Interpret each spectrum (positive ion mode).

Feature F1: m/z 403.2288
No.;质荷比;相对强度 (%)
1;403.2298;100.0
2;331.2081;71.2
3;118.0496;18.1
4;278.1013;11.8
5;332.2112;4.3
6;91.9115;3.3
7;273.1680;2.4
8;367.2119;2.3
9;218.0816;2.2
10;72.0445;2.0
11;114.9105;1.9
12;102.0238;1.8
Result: Ion C18H36NaO8+, likely [M+Na]+ of C18H36O8; structure open. Class: Carboxylic acids and derivatives. Estimated probability 0.95. Observed at 3.9 min.
Peak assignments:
- 331.2081 = C15H32NaO6+ (C3H4O2 lost)
- 403.2298 = C18H36NaO8+ precursor
Chance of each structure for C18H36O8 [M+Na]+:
- CCC(C)COCCOCCOCCOCCOCCOCCC(=O)O (30%)
- CCCCCOCCOCCOCCOCCOCCOCCC(=O)O (30%)
- not listed (40%)

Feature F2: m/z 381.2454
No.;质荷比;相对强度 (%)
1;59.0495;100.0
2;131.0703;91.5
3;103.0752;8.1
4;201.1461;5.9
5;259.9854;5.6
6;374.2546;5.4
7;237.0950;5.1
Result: Ion C18H37O8+, likely [M+H]+ of C18H36O8; structure open. Class: Organooxygen compounds. Estimated probability 0.96. Observed at 3.9 min.
Peak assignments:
- 59.0495 = C3H7O+
- 103.0752 = C5H11O2+
- 131.0703 = C6H11O3+
Chance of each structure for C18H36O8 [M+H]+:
- CC(O)COC(C)COC(C)COC(C)COC(C)COC(C)C(=O)O (in silico) (18%)
- CC(O)COC(C)COC(C)COC(C)C(=O)OC(C)COC(C)CO (5%)
- CC(O)COC(C)COC(C)COC(C)COC(C)COCCC(=O)O (3%)
- not listed (74%)

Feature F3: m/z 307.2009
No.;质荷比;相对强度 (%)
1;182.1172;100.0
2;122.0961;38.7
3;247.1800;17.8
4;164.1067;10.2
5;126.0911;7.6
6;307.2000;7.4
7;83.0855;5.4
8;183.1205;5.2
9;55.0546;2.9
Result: Tentative composition C17H27N2O3+. Estimated probability 0.51. Observed at 4.1 min.
Peak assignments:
- 83.0855 = C6H11+
- 122.0961 = C8H12N+
- 126.0911 = C7H12NO+
- 164.1067 = C10H14NO+
- 182.1172 = C10H16NO2+
- 247.1800 = C15H23N2O+ (C2H4O2 lost)
- 307.2000 = C17H27N2O3+ precursor

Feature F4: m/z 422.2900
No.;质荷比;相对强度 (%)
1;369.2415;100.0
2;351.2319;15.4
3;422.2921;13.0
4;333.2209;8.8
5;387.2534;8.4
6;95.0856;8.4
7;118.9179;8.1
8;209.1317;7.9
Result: Ion formula C24H40NO5+; adduct and structure open. Class: Steroids and steroid derivatives. Estimated probability 1.00. Observed at 4.1 min.
Peak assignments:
- 95.0856 = C7H11+
- 209.1317 = C16H17+
- 333.2209 = C24H29O+ (H11NO4 lost)
- 351.2319 = C24H31O2+ (H9NO3 lost)
- 369.2415 = C24H33O3+ (2 H2O + NH3 lost)
- 387.2534 = C24H35O4+ (H2O + NH3 lost)
- 422.2921 = C24H40NO5+ precursor
Chance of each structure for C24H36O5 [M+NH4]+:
- 6,7-diketolithocholic acid, CC(CCC(=O)O)C1CCC2C3C(=O)C(=O)C4CC(O)CCC4(C)C3CCC12C (13%)
- 3a-7,12-diketo-cholanic-acid, CC(CCC(=O)O)C1CCC2C3C(=O)CC4CC(O)CCC4(C)C3CC(=O)C12C (11%)
- not listed (76%)

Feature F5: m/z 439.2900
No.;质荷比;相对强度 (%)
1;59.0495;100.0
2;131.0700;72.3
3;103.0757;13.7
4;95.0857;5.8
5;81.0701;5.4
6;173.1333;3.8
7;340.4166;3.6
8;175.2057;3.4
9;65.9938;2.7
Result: Ion C21H43O9+, likely [M+H]+ of C21H42O9; structure open. Class: Organooxygen compounds. Estimated probability 0.97. Observed at 4.3 min.
Peak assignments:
- 59.0495 = C3H7O+
- 81.0701 = C6H9+
- 95.0857 = C7H11+
- 103.0757 = C5H11O2+
- 131.0700 = C6H11O3+
Chance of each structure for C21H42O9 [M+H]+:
- CC(O)COC(C)COC(C)COC(C)COC(C)COC(C)COC(C)C(=O)O (in silico) (17%)
- CC(O)COC(C)COC(C)COC(C)COC(C)COC(C)COCCC(=O)O (8%)
- not listed (75%)

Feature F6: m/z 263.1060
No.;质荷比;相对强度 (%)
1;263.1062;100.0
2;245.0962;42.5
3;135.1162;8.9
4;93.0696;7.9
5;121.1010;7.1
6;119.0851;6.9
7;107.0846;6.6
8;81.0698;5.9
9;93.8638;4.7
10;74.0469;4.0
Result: Ion formula C18H15O2+; adduct and structure open. Estimated probability 0.97. Observed at 4.3 min.
Peak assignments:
- 81.0698 = C6H9+
- 93.0696 = C7H9+
- 245.0962 = C18H13O+ (H2O lost)
- 263.1062 = C18H15O2+ precursor

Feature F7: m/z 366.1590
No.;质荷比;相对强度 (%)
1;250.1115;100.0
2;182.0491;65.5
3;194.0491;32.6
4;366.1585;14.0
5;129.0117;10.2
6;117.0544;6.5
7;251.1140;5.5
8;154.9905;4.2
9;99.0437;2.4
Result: Ion C16H24N5O3S+, likely [M+H]+ of C16H23N5O3S; structure open. Class: Purine nucleosides. Estimated probability 0.95. Observed at 4.5 min.
Peak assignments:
- 117.0544 = C5H9O3+
- 129.0117 = C4H5N2OS+
- 154.9905 = C5H3N2O2S+
- 182.0491 = C6H8N5S+
- 194.0491 = C7H8N5S+
- 250.1115 = C11H16N5S+
- 366.1585 = C16H24N5O3S+ precursor
Chance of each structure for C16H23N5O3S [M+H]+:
- CSc1nc(NCC=C(C)C)c2ncn(C3CC(O)C(CO)O3)c2n1 (in silico) (19%)
- not listed (81%)

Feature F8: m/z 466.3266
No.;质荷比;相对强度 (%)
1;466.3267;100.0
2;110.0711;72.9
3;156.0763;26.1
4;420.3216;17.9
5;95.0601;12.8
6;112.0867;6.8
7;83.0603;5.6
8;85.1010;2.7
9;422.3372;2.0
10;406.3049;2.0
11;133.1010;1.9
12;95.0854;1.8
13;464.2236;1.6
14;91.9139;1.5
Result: Ion formula C25H44N3O5+; adduct and structure open. Estimated probability 0.99. Observed at 4.5 min.
Peak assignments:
- 83.0603 = C4H7N2+
- 95.0601 = C5H7N2+
- 110.0711 = C5H8N3+
- 112.0867 = C5H10N3+
- 156.0763 = C6H10N3O2+
- 420.3216 = C24H42N3O3+ (CH2O2 lost)
- 466.3267 = C25H44N3O5+ precursor

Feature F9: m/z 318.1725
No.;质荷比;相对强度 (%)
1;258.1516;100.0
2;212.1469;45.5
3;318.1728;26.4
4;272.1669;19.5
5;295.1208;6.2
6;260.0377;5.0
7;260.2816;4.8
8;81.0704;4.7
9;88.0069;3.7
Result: Ion C15H28NO4S+, likely [M+H]+ of C15H27NO4S; structure open. Class: Carboxylic acids and derivatives. Estimated probability 0.81. Observed at 4.5 min.
Peak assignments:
- 81.0704 = C6H9+
- 212.1469 = C12H22NS+
- 258.1516 = C13H24NO2S+ (C2H4O2 lost)
- 272.1669 = C14H26NO2S+ (CH2O2 lost)
- 318.1728 = C15H28NO4S+ precursor

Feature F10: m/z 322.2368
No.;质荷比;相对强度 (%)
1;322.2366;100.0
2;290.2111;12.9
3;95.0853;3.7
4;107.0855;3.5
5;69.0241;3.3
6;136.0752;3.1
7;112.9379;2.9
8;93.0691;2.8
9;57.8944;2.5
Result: Ion formula C19H32NO3+; adduct and structure open. Estimated probability 0.96. Observed at 4.6 min.
Peak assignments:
- 93.0691 = C7H9+
- 95.0853 = C7H11+
- 107.0855 = C8H11+
- 136.0752 = C8H10NO+
- 290.2111 = C18H28NO2+ (CH4O lost)
- 322.2366 = C19H32NO3+ precursor

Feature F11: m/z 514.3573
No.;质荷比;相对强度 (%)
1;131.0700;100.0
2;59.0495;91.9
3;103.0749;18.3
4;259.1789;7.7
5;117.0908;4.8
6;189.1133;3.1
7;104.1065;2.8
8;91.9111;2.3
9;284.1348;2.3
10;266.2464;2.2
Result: Ion C24H52NO10+, likely [M+NH4]+ of C24H48O10; structure open. Estimated probability 0.98. Observed at 4.6 min.
Peak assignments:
- 59.0495 = C3H7O+
- 103.0749 = C5H11O2+
- 117.0908 = C6H13O2+
- 131.0700 = C6H11O3+
Chance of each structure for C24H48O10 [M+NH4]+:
- CC(O)COC(C)COC(C)COC(C)COC(C)COC(C)COC(C)COC(C)C(=O)O (in silico) (16%)
- CC(O)COC(C)COC(C)COC(C)C(=O)OC(C)COC(C)COC(C)COC(C)CO (8%)
- CC(O)COC(C)COC(C)COC(C)COC(C)COC(C)COC(C)COCCC(=O)O (4%)
- not listed (72%)

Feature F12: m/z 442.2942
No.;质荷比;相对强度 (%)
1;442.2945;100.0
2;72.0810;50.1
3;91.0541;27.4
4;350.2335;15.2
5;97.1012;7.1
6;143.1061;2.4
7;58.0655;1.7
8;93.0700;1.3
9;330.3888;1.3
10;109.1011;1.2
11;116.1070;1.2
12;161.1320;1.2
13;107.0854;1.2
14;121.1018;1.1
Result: Tentative composition C27H40NO4+. Estimated probability 0.74. Observed at 4.7 min.
Peak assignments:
- 72.0810 = C4H10N+
- 91.0541 = C7H7+
- 97.1012 = C7H13+
- 143.1061 = C8H15O2+
- 350.2335 = C20H32NO4+ (C7H8 lost)
- 442.2945 = C27H40NO4+ precursor
Chance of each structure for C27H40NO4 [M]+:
- CC(C)(CC(C)(C)c1ccc(OCCOCC[N+](C)(C)Cc2ccccc2)cc1)C(=O)O (in silico) (12%)
- not listed (88%)

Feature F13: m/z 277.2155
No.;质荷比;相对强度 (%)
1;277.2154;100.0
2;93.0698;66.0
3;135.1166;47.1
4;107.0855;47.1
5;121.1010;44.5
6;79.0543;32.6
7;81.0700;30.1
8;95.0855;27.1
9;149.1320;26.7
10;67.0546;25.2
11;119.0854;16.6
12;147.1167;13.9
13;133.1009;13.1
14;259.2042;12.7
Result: Lipid FA 18:3;O (C18H30O3, [M+H-H2O]+), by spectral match. Class: fatty acid. Observed at 4.7 min.
Peak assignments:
- 67.0546 = C5H7+
- 79.0543 = C6H7+
- 81.0700 = C6H9+
- 93.0698 = C7H9+
- 95.0855 = C7H11+
- 107.0855 = C8H11+
- 119.0854 = C9H11+
- 121.1010 = C9H13+
- 133.1009 = C10H13+
- 135.1166 = C10H15+
- 147.1167 = C11H15+
- 149.1320 = C11H17+
- 259.2042 = C18H27O+ (H2O lost)
- 277.2154 = C18H29O2+ precursor

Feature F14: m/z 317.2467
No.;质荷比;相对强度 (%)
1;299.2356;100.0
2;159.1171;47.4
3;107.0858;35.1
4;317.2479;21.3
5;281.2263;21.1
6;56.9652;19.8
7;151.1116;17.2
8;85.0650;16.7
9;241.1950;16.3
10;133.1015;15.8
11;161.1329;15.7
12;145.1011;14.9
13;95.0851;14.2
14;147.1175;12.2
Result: Ion C21H33O2+, likely [M+H]+ of C21H32O2; structure open. Class: Steroids and steroid derivatives. Estimated probability 0.89. Observed at 4.8 min.
Peak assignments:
- 85.0650 = C5H9O+
- 95.0851 = C7H11+
- 107.0858 = C8H11+
- 133.1015 = C10H13+
- 145.1011 = C11H13+
- 147.1175 = C11H15+
- 151.1116 = C10H15O+
- 159.1171 = C12H15+
- 161.1329 = C12H17+
- 241.1950 = C18H25+ (C3H8O2 lost)
- 281.2263 = C21H29+ (2 H2O lost)
- 299.2356 = C21H31O+ (H2O lost)
- 317.2479 = C21H33O2+ precursor
Chance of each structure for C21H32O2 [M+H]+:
- 5beta-pregnan-3,20-dione, CC(=O)C1CCC2C3CCC4CC(=O)CCC4(C)C3CCC12C (45%)
- CC(=O)C1CCC2C3CC=C4CCCC(O)C4(C)C3CCC12C (7%)
- CC(=O)C1CCC2C3CC=C4CC(C)(O)CCC4C3CCC12C (6%)
- CC(=O)C1CCC2C3CC=C4CCC(O)CC4(C)C3CCC12C (5%)
- not listed (37%)

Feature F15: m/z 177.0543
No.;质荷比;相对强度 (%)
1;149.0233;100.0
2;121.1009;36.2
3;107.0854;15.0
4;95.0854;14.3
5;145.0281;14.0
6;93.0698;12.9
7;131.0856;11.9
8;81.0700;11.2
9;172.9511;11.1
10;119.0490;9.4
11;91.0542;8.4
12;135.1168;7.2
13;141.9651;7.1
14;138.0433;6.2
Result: Ion formula C10H9O3+; adduct and structure open. Estimated probability 0.96. Observed at 5.0 min.
Peak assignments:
- 91.0542 = C7H7+ (C3H2O3 lost)
- 93.0698 = C7H9+ (C3O3 lost)
- 119.0490 = C8H7O+ (C2H2O2 lost)
- 145.0281 = C9H5O2+ (CH4O lost)
- 149.0233 = C8H5O3+ (C2H4 lost)
Chance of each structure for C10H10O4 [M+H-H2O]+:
- Monoethyl phthalate, CCOC(=O)c1ccccc1C(=O)O (19%)
- not listed (81%)

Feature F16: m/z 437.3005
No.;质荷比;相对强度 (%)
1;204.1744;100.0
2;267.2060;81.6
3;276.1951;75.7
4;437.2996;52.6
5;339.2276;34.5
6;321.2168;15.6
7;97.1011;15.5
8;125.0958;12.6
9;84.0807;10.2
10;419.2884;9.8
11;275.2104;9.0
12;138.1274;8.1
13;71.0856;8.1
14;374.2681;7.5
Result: Tentative composition C24H41N2O5+. Estimated probability 0.64. Observed at 5.0 min.
Peak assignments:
- 71.0856 = C5H11+
- 84.0807 = C5H10N+
- 97.1011 = C7H13+
- 125.0958 = C8H13O+
- 138.1274 = C9H16N+
- 204.1744 = C14H22N+
- 267.2060 = C15H27N2O2+
- 275.2104 = C17H27N2O+
- 276.1951 = C17H26NO2+
- 321.2168 = C18H29N2O3+
- 339.2276 = C18H31N2O4+ (C6H10O lost)
- 374.2681 = C23H36NO3+ (CH5NO2 lost)
- 419.2884 = C24H39N2O4+ (H2O lost)
- 437.2996 = C24H41N2O5+ precursor

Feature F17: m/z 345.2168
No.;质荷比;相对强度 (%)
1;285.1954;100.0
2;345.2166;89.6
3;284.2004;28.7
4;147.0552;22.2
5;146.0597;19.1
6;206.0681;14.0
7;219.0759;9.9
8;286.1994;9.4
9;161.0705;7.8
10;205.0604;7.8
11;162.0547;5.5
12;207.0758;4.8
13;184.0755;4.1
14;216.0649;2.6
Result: Ion C20H29N2O3+, likely [M+H]+ of C20H28N2O3; structure open. Estimated probability 0.86. Observed at 5.1 min.
Peak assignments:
- 146.0597 = C9H8NO+
- 147.0552 = C8H7N2O+
- 161.0705 = C9H9N2O+
- 162.0547 = C9H8NO2+
- 184.0755 = C12H10NO+
- 205.0604 = C10H9N2O3+
- 206.0681 = C10H10N2O3+•
- 207.0758 = C10H11N2O3+
- 219.0759 = C11H11N2O3+
- 284.2004 = C19H26NO+ (CH3NO2 lost)
- 285.1954 = C18H25N2O+ (C2H4O2 lost)
- 345.2166 = C20H29N2O3+ precursor

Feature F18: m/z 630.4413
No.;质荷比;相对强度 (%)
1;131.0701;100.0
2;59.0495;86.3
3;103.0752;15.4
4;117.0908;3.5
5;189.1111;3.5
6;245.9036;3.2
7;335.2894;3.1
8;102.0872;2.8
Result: Ion C30H64NO12+, likely [M+NH4]+ of C30H60O12; structure open. Estimated probability 0.96. Observed at 5.3 min.
Peak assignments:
- 59.0495 = C3H7O+
- 103.0752 = C5H11O2+
- 131.0701 = C6H11O3+
Chance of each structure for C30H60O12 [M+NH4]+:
- CC(O)COC(C)COC(C)COC(C)COC(C)COC(C)COC(C)COC(C)COC(C)COC(C)C(=O)O (in silico) (11%)
- CC(O)COC(C)COC(C)COC(C)COC(C)COC(C)COC(C)COC(C)COC(C)COCCC(=O)O (4%)
- not listed (85%)

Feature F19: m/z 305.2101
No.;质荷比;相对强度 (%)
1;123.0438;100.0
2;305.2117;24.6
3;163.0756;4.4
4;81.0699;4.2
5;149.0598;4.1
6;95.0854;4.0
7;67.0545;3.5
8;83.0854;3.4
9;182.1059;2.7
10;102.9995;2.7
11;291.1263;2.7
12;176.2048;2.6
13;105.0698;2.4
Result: Tentative composition C19H29O3+. Estimated probability 0.70. Observed at 5.7 min.
Peak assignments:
- 81.0699 = C6H9+
- 95.0854 = C7H11+
- 123.0438 = C7H7O2+
- 149.0598 = C9H9O2+
- 163.0756 = C10H11O2+
- 305.2117 = C19H29O3+ precursor

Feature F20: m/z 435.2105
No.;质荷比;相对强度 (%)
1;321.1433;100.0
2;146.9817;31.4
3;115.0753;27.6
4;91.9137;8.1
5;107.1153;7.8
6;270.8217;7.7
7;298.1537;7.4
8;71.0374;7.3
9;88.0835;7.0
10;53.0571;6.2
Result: Ion C18H37NaO8P+, likely [M+Na]+ of C18H37O8P; structure open. Class: Organic phosphoric acids and derivatives. Estimated probability 0.94. Observed at 6.2 min.
Peak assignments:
- 115.0753 = C6H11O2+
- 146.9817 = C2H5NaO4P+
- 321.1433 = C12H27NaO6P+
Chance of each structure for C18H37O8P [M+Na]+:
- bis(2-butoxyethyl) 2-(4-oxobutoxy)ethyl phosphate, CCCCOCCOP(=O)(OCCOCCCC)OCCOCCCC=O (11%)
- CCCCOCCOP(=O)(OCCOCCCC)OCCOC(=O)CCC (in silico) (8%)
- CCCCOCCOP(=O)(OCCOCCCC)OCCOC(=O)C(C)C (in silico) (3%)
- not listed (78%)

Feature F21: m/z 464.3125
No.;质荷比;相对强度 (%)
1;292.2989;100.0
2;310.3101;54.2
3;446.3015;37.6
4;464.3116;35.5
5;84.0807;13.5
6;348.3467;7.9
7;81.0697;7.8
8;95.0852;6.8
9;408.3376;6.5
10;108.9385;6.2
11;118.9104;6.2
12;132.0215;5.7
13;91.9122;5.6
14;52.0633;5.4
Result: [M+H]+ of LPE O-18:2, C23H46NO6P. Estimated probability 0.93. Observed at 6.5 min.
Peak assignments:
- 81.0697 = C6H9+
- 84.0807 = C5H10N+
- 95.0852 = C7H11+
- 292.2989 = C20H38N+
- 310.3101 = C20H40NO+
- 446.3015 = C23H45NO5P+ (H2O lost)
- 464.3116 = C23H47NO6P+ precursor

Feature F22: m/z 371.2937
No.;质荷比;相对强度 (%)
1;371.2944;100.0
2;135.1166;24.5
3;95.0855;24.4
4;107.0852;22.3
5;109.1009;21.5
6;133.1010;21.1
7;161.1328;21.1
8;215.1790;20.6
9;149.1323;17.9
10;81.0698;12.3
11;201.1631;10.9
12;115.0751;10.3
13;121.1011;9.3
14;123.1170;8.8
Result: Ion formula C25H39O2+; adduct and structure open. Class: Steroids and steroid derivatives. Estimated probability 1.00. Observed at 6.7 min.
Peak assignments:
- 81.0698 = C6H9+
- 95.0855 = C7H11+
- 107.0852 = C8H11+
- 109.1009 = C8H13+
- 115.0751 = C6H11O2+
- 121.1011 = C9H13+
- 123.1170 = C9H15+
- 133.1010 = C10H13+
- 135.1166 = C10H15+
- 149.1323 = C11H17+
- 161.1328 = C12H17+
- 201.1631 = C15H21+
- 215.1790 = C16H23+
- 371.2944 = C25H39O2+ precursor

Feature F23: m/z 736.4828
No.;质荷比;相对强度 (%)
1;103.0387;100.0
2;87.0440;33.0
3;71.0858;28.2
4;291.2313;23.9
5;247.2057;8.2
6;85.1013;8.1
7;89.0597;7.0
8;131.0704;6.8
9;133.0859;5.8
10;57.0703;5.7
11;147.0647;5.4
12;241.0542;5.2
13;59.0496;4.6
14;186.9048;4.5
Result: Ion C37H70NO13+, likely [M+NH4]+ of C37H66O13; structure open. Class: Phenol ethers. Estimated probability 0.98. Observed at 6.8 min.
Peak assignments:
- 57.0703 = C4H9+
- 59.0496 = C3H7O+
- 71.0858 = C5H11+
- 85.1013 = C6H13+
- 87.0440 = C4H7O2+
- 89.0597 = C4H9O2+
- 103.0387 = C4H7O3+
- 131.0704 = C6H11O3+
- 133.0859 = C6H13O3+
- 147.0647 = C6H11O4+
- 241.0542 = C7H13O9+
- 247.2057 = C17H27O+
- 291.2313 = C19H31O2+
Chance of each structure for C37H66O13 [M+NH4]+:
- CCCCCCCCCc1ccc(OCCOCCOCCOCCOCCOCCOCCOCCOCCOCCOCC(=O)O)cc1 (45%)
- CCC(C)CCC(CC)c1ccc(OCCOCCOCCOCCOCCOCCOCCOCCOCCOCCOCC(=O)O)cc1 (7%)
- not listed (48%)

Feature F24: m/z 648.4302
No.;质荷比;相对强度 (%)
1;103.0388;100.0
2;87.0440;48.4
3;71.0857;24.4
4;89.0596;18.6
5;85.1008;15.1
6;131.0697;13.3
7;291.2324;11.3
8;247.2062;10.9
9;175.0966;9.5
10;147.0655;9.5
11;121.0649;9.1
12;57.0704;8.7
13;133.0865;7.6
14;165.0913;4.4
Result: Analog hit: Nonoxynol-9 | CCCCCCCCCc1ccc(OCCOCCOCCOCCOCCOCCOCCOCCOCCO)cc1 | [M+NH4]+ | delta +13.9793 | +O -H2. 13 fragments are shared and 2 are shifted. So [M+NH4]+ of C33H58O11. The link is tentative. Observed at 6.8 min.
Peak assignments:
- 57.0704 = C4H9+
- 71.0857 = C5H11+
- 85.1008 = C6H13+
- 87.0440 = C4H7O2+
- 89.0596 = C4H9O2+
- 103.0388 = C4H7O3+
- 121.0649 = C8H9O+
- 131.0697 = C6H11O3+
- 133.0865 = C6H13O3+
- 147.0655 = C6H11O4+
- 165.0913 = C10H13O2+
- 175.0966 = C8H15O4+
- 247.2062 = C17H27O+
- 291.2324 = C19H31O2+

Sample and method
Sample origin: Mus musculus
Instrument: Q Exactive
Material: stool
Time: surgery
Treatment: MV
Strain: C57BL/6N
Method: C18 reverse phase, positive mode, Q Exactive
Latitude and longitude as deposited: 42.06 N, 87.67 W
Extract: methanol-water (1:1)
Sleep: ad libitum
Project: ONR Primary - Stool
Tags: sleep, GNPS, ONR, Stool, Metabolomics
MassIVE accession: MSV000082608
